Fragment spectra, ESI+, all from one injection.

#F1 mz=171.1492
s, over 50%: 72.0445 [C3H6NO+ loss of C6H13N],171.1494 [C9H19N2O+ precursor]
m, 10 to 50%: 89.0710 [C3H9N2O+ loss of C6H10],55.0545 [C4H7+],130.1591,83.0855 [C6H11+ loss of C3H8N2O],92.0017
w, up to 10%: 78.0855,57.8982
Assignment: C9H19N2O+; most likely C9H18N2O as [M+H]+. No structure assigned. Estimated probability 0.92. It comes off at 1211 s. Energy setting: 53.
Candidates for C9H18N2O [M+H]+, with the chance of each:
- 0.44 3-Cyclohexyl-1,1-dimethylurea, CN(C)C(=O)NC1CCCCC1
- 0.56 something else

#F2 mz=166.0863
s, over 50%: 120.0809 [C8H10N+ phenylalanine immonium]
m, 10 to 50%: 103.0543 [C8H7+ loss of CH5NO2]
w, up to 10%: 95.0493 [C6H7O+ loss of C3H5NO],91.0545 [C7H7+ benzyl/tropylium]
Assignment: C9H11NO2, seen as [M+H]+. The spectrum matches Phenylalanine, O=C(O)C(N)Cc1ccccc1 (MSI level 2). It comes off at 1214 s. Energy setting: 53.

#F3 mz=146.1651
s, over 50%: 72.0809 [C4H10N+ loss of C3H10N2]
m, 10 to 50%: 112.1123,62.9293,84.0808,129.1387 [C7H17N2+ loss of NH3]
w, up to 10%: 92.0026,58.0654 [C3H8N+ loss of C4H12N2],146.1653 [C7H20N3+ precursor],121.9665,64.0161
Assignment: Level 2: spermidine | C7H19N3 | [M+H]+ | NCCCCNCCCN. It comes off at 1221 s. Energy setting: 53.

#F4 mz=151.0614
s, over 50%: 151.0616 [C6H7N4O+ precursor]
m, 10 to 50%: 110.0348 [C4H4N3O+ loss of C2H3N]
w, up to 10%: 94.0399 [C4H4N3+ loss of C2H3NO],92.0014 [C4N2O+•],89.0599,55.0292 [C2H3N2+ loss of C4H4N2O],110.0605,80.0501 [C5H6N+ loss of CHN3O],53.9030
Assignment: The ion is C6H7N4O+. Estimated probability 1.00. It comes off at 1225 s. Energy setting: 53.

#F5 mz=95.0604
s, over 50%: 54.0343 [C3H4N+ loss of C2H3N]
w, up to 10%: 95.0605 [C5H7N2+ precursor]
Assignment: The ion is C5H7N2+. Estimated probability 1.00. It comes off at 1227 s. Energy setting: 53.

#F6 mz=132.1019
s, over 50%: 86.0965 [C5H12N+ loss of CH2O2]
w, up to 10%: 69.0700 [C5H9+ loss of CH5NO2],90.0551 [C3H8NO2+ loss of C3H6]
Assignment: The ion is C6H14NO2+. Likely class: Carboxylic acids and derivatives. Estimated probability 1.00. It comes off at 1227 s. Energy setting: 53.

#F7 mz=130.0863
s, over 50%: 88.0394 [C3H6NO2+ loss of C3H6],71.0129 [C3H3O2+ loss of C3H9N],57.0702 [C4H9+ loss of C2H3NO2]
m, 10 to 50%: 74.0965 [C4H12N+ loss of C2O2],85.0396,70.0654 [C4H8N+ loss of C2H4O2]
w, up to 10%: 84.0809 [C5H10N+ loss of CH2O2],89.0791,88.0757 [C4H10NO+ loss of C2H2O],130.0872 [C6H12NO2+ precursor],71.0606,60.0558
Assignment: C6H12NO2+; most likely C6H11NO2 as [M+H]+. No structure assigned. Estimated probability 0.93. It comes off at 1231 s. Energy setting: 53.
Candidates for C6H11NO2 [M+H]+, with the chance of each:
- 0.09 CC(C)NC(=O)C=CO (in silico)
- 0.03 3-propoxyprop-2-enamide, CCCOC=CC(N)=O
- 0.03 3-hydroxy-N-propylprop-2-enamide, CCCNC(=O)C=CO
- 0.85 something else

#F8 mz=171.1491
s, over 50%: 72.0445 [C3H6NO+ loss of C6H13N],55.0547 [C4H7+],171.1494 [C9H19N2O+ precursor],89.0710 [C3H9N2O+ loss of C6H10]
m, 10 to 50%: 130.1591,83.0854 [C6H11+ loss of C3H8N2O]
w, up to 10%: 103.0600,143.0167,67.0196
Assignment: C9H19N2O+; most likely C9H18N2O as [M+H]+. No structure assigned. Estimated probability 0.92. It comes off at 1234 s. Energy setting: 53.
Candidates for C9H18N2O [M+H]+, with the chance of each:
- 0.44 3-Cyclohexyl-1,1-dimethylurea, CN(C)C(=O)NC1CCCCC1
- 0.56 something else

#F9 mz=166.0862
s, over 50%: 120.0810 [C8H10N+ phenylalanine immonium]
m, 10 to 50%: 103.0543 [C8H7+ loss of CH5NO2]
w, up to 10%: 95.0493 [C6H7O+ loss of C3H5NO],91.0543 [C7H7+ benzyl/tropylium],93.0702 [C7H9+ loss of C2H3NO2],166.0868 [C9H12NO2+ precursor]
Assignment: [M+H]+, C9H11NO2, O=C(O)C(N)Cc1ccccc1, Phenylalanine [level 2]. (Carboxylic acids and derivatives). It comes off at 1237 s. Energy setting: 53.

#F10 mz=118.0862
s, over 50%: 52.0186 [C3H2N+ loss of C2H10O2],56.0499 [C3H6N+ loss of C2H6O2],74.0604 [C3H8NO+ loss of C2H4O]
m, 10 to 50%: 79.0293,102.0548 [C4H8NO2+ loss of CH4],103.0544,57.9166,73.0384,68.8848
Assignment: The ion is C5H12NO2+. Estimated probability 0.99. It comes off at 1238 s. Energy setting: 53.

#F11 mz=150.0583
s, over 50%: 56.0499 [C3H6N+ loss of C2H6O2S],61.0109 [C2H5S+ loss of C3H7NO2],104.0528 [C4H10NS+ loss of CH2O2]
m, 10 to 50%: 133.0320 [C5H9O2S+ loss of NH3],102.0551 [C4H8NO2+ loss of CH4S],74.0237,112.8412,61.0137
Assignment: [M+H]+, C5H11NO2S, CSCCC(N)C(=O)O, Methionine [level 2]. It comes off at 1240 s. Energy setting: 53.

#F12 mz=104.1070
s, over 50%: 104.1071 [C5H14NO+ precursor]
m, 10 to 50%: 58.0655 [C3H8N+ dimethyliminium],60.0811 [C3H10N+ protonated trimethylamine],87.0441
w, up to 10%: 69.0339,86.0601,86.0965 [C5H12N+ loss of H2O],62.0606 [C2H8NO+ loss of C3H6],96.0897,80.9777,69.9975
Assignment: C5H14NO, seen as [M]+; assigned to Choline, C[N+](C)(C)CCO. Likely class: Organonitrogen compounds. Estimated probability 0.93. It comes off at 1241 s. Energy setting: 53.
Candidates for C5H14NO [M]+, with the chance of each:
- 0.93 Choline, C[N+](C)(C)CCO
- 0.07 something else

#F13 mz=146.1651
s, over 50%: 72.0809 [C4H10N+ loss of C3H10N2]
m, 10 to 50%: 112.1119,84.0809
w, up to 10%: 58.0657 [C3H8N+ loss of C4H12N2],62.9295,129.1391 [C7H17N2+ loss of NH3],146.1651 [C7H20N3+ precursor],121.9669,64.0161,75.0921 [C3H11N2+ loss of C4H9N]
Assignment: Level 2: spermidine | C7H19N3 | [M+H]+ | NCCCCNCCCN. It comes off at 1243 s. Energy setting: 53.

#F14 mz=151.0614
s, over 50%: 151.0615 [C6H7N4O+ precursor]
m, 10 to 50%: 110.0353 [C4H4N3O+ loss of C2H3N],89.0600
w, up to 10%: 94.0401 [C4H4N3+ loss of C2H3NO],133.0516 [C6H5N4+ loss of H2O],124.0515 [C5H6N3O+ loss of HCN],82.0406 [C3H4N3+ loss of C3H3NO],92.0014 [C4N2O+•],69.9774
Assignment: The ion is C6H7N4O+. Estimated probability 1.00. It comes off at 1247 s. Energy setting: 53.

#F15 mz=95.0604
s, over 50%: 54.0342 [C3H4N+ loss of C2H3N]
Assignment: The ion is C5H7N2+. Estimated probability 1.00. It comes off at 1250 s. Energy setting: 53.

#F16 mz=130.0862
s, over 50%: 88.0394 [C3H6NO2+ loss of C3H6],71.0129 [C3H3O2+ loss of C3H9N]
m, 10 to 50%: 57.0703 [C4H9+ loss of C2H3NO2],74.0965 [C4H12N+ loss of C2O2],85.0396,89.0789
w, up to 10%: 84.0810 [C5H10N+ loss of CH2O2],53.0025 [C3HO+ loss of C3H11NO],70.0653 [C4H8N+ loss of C2H4O2],51.0197,98.9879
Assignment: C6H12NO2+; most likely C6H11NO2 as [M+H]+. No structure assigned. Estimated probability 0.93. It comes off at 1253 s. Energy setting: 53.
Candidates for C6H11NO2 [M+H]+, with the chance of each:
- 0.09 CC(C)NC(=O)C=CO (in silico)
- 0.03 3-propoxyprop-2-enamide, CCCOC=CC(N)=O
- 0.03 3-hydroxy-N-propylprop-2-enamide, CCCNC(=O)C=CO
- 0.85 something else

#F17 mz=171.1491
s, over 50%: 72.0445 [C3H6NO+ loss of C6H13N]
m, 10 to 50%: 171.1495 [C9H19N2O+ precursor],89.0709 [C3H9N2O+ loss of C6H10],55.0546 [C4H7+],83.0856 [C6H11+ loss of C3H8N2O],130.1592
Assignment: C9H19N2O+; most likely C9H18N2O as [M+H]+. No structure assigned. Estimated probability 0.98. It comes off at 1256 s. Energy setting: 53.
Candidates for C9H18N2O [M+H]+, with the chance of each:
- 0.26 3-Cyclohexyl-1,1-dimethylurea, CN(C)C(=O)NC1CCCCC1
- 0.74 something else

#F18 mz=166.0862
s, over 50%: 120.0809 [C8H10N+ loss of CH2O2]
m, 10 to 50%: 103.0544 [C8H7+ loss of CH5NO2]
w, up to 10%: 95.0493 [C6H7O+ loss of C3H5NO],93.0701 [C7H9+ loss of C2H3NO2]
Assignment: Putatively Phenylalanine (C9H11NO2, [M+H]+): NC(Cc1ccccc1)C(=O)O. It comes off at 1259 s. Energy setting: 53.

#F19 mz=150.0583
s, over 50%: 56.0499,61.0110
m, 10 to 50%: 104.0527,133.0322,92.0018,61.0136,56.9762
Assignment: No annotation. It comes off at 1263 s. Energy setting: 53.

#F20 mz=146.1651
s, over 50%: 72.0809 [C4H10N+ loss of C3H10N2]
m, 10 to 50%: 112.1122,84.0809,62.9292
w, up to 10%: 58.0654 [C3H8N+ loss of C4H12N2],146.1651 [C7H20N3+ precursor],129.1386 [C7H17N2+ loss of NH3],75.0918 [C3H11N2+ loss of C4H9N],64.9274
Assignment: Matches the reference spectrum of spermidine. Formula C7H19N3, ion [M+H]+, structure NCCCCNCCCN. It comes off at 1266 s. Energy setting: 53.

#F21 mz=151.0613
s, over 50%: 151.0615 [C6H7N4O+ precursor]
m, 10 to 50%: 110.0349 [C4H4N3O+ loss of C2H3N],55.0294 [C2H3N2+ loss of C4H4N2O]
w, up to 10%: 94.0398 [C4H4N3+ loss of C2H3NO],87.0042,114.8988,69.0448 [C3H5N2+ loss of C3H2N2O]
Assignment: The ion is C6H7N4O+. Estimated probability 1.00. It comes off at 1269 s. Energy setting: 53.

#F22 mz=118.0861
s, over 50%: 52.0185 [C3H2N+ loss of C2H10O2],74.0600 [C3H8NO+ loss of C2H4O],56.0499 [C3H6N+ loss of C2H6O2],79.0291
m, 10 to 50%: 92.0026,102.0551 [C4H8NO2+ loss of CH4],103.0540,79.0210,61.8988
Assignment: The ion is C5H12NO2+. Estimated probability 0.99. It comes off at 1270 s. Energy setting: 53.

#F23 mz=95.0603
s, over 50%: 54.0343 [C3H4N+ loss of C2H3N]
w, up to 10%: 95.0603 [C5H7N2+ precursor]
Assignment: The ion is C5H7N2+. Estimated probability 1.00. It comes off at 1272 s. Energy setting: 53.

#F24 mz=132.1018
s, over 50%: 86.0965 [C5H12N+ loss of CH2O2]
w, up to 10%: 69.0700 [C5H9+ loss of CH5NO2],90.0551 [C3H8NO2+ loss of C3H6]
Assignment: The ion is C6H14NO2+. Likely class: Carboxylic acids and derivatives. Estimated probability 1.00. It comes off at 1272 s. Energy setting: 53.

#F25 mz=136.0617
s, over 50%: 136.0617 [C5H6N5+ precursor]
m, 10 to 50%: 119.0353 [C5H3N4+ loss of NH3],91.0544,83.8936
Assignment: The ion is C5H6N5+. Estimated probability 1.00. It comes off at 1273 s. Energy setting: 53.

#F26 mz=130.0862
s, over 50%: 88.0394 [C3H6NO2+ loss of C3H6],71.0129 [C3H3O2+ loss of C3H9N],57.0702 [C4H9+ loss of C2H3NO2]
m, 10 to 50%: 74.0965 [C4H12N+ loss of C2O2],85.0397
w, up to 10%: 84.0810 [C5H10N+ loss of CH2O2],70.0657 [C4H8N+ loss of C2H4O2],88.0755 [C4H10NO+ loss of C2H2O],53.0026 [C3HO+ loss of C3H11NO],70.0289 [C3H4NO+ loss of C3H8O],60.0561,72.0445 [C3H6NO+ loss of C3H6O]
Assignment: C6H12NO2+; most likely C6H11NO2 as [M+H]+. No structure assigned. Estimated probability 0.93. It comes off at 1276 s. Energy setting: 53.
Candidates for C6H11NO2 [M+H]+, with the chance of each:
- 0.09 CC(C)NC(=O)C=CO (in silico)
- 0.03 3-propoxyprop-2-enamide, CCCOC=CC(N)=O
- 0.03 3-hydroxy-N-propylprop-2-enamide, CCCNC(=O)C=CO
- 0.85 something else

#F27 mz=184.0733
s, over 50%: 184.0734 [C5H15NO4P+ precursor],86.0964 [C5H12N+ loss of H3PO4],124.9999 [C2H6O4P+ loss of C3H9N],98.9842 [H4O4P+ loss of C5H11N]
m, 10 to 50%: 71.0729,60.0810 [C3H10N+],56.0499 [C3H6N+]
Assignment: The ion is C5H15NO4P+. Estimated probability 1.00. It comes off at 1276 s. Energy setting: 53.

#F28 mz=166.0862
s, over 50%: 120.0809 [C8H10N+ phenylalanine immonium]
m, 10 to 50%: 103.0543 [C8H7+ loss of CH5NO2],95.0493 [C6H7O+ loss of C3H5NO]
w, up to 10%: 79.0543 [C6H7+ loss of C3H5NO2],166.0862 [C9H12NO2+ precursor]
Assignment: [M+H]+ of Phenylalanine (C9H11NO2); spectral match. O=C(O)C(N)Cc1ccccc1. Compound class: Organic acids and derivatives / Carboxylic acids and derivatives. It comes off at 1282 s. Energy setting: 53.

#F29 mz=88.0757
s, over 50%: 88.0758 [C4H10NO+ precursor]
m, 10 to 50%: 70.0653 [C4H8N+ loss of H2O],71.0129
Assignment: C4H10NO+; most likely C4H9NO as [M+H]+. No structure assigned. Estimated probability 0.93. It comes off at 1285 s. Energy setting: 53.
Candidates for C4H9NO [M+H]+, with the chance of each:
- 0.15 2-(1-Aziridinyl)ethanol, OCCN1CC1
- 0.06 pyrrolidin-3-ol, OC1CCNC1
- 0.06 Morpholine, C1COCCN1
- 0.04 3-aminobutan-2-one, CC(=O)C(C)N
- 0.69 something else

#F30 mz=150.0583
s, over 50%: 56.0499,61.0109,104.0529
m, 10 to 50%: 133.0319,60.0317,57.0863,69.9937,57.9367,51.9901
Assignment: Not annotated. It comes off at 1286 s. Energy setting: 53.

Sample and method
Instrument: Thermo Q Exactive Orbitrap
Run type: pooled QC
Sample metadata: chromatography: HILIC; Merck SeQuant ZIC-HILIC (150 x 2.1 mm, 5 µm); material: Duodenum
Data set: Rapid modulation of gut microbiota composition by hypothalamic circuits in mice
